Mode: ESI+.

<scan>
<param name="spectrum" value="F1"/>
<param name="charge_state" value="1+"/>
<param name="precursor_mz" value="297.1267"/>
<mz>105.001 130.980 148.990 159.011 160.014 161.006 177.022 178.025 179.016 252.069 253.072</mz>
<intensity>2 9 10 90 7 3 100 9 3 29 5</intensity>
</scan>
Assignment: No confident match or formula. tR 2.5 min.

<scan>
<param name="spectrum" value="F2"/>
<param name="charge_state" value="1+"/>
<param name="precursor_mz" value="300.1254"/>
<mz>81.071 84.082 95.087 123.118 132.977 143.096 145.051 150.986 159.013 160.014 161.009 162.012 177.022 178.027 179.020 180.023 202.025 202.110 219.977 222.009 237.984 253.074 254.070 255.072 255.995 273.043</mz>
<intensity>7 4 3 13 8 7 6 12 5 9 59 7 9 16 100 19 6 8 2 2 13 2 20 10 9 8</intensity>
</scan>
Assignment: Unassigned. tR 2.5 min.

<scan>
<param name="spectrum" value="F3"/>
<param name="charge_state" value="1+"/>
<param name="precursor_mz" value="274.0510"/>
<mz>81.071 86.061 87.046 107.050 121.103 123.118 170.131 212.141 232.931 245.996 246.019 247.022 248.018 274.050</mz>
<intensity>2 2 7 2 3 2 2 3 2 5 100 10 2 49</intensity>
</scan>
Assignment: No confident match or formula. tR 2.8 min.

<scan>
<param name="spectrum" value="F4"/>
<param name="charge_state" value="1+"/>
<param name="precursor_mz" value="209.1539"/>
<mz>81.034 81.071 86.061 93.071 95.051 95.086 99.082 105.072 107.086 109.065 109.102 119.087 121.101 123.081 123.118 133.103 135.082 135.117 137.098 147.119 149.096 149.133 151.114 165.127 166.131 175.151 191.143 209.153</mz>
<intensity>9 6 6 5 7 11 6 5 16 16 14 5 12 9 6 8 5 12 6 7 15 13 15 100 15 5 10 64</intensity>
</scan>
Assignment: Ion formula C13H21O2+; adduct and structure open. tR 3.1 min.
Fragment ions: 81.034 = C5H5O+; 95.086 = C7H11+; 107.086 = C8H11+; 109.065 = C7H9O+; 109.102 = C8H13+; 121.101 = C9H13+ (loss of C4H8O2); 123.081 = C8H11O+ (loss of C5H10O); 135.117 = C10H15+ (loss of C3H6O2); 149.096 = C10H13O+ (loss of C3H8O); 149.133 = C11H17+ (loss of C2H4O2); 165.127 = C11H17O+ (loss of C2H4O); 191.143 = C13H19O+ (loss of H2O); 209.153 = precursor

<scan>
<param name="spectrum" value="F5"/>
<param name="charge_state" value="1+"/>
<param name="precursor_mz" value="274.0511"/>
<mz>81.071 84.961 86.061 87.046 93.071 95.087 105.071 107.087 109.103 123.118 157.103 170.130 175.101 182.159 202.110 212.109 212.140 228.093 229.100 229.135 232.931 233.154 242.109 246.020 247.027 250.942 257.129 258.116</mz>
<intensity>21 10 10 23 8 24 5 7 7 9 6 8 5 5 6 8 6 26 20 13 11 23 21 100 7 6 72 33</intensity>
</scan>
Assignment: Unknown. tR 3.3 min.

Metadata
Species: Zea mays
Acquired on: Q-Exactive
Method: Q-Exactive LC-MS/MS
Health: healthy
Title: 3D-Maize I
Repository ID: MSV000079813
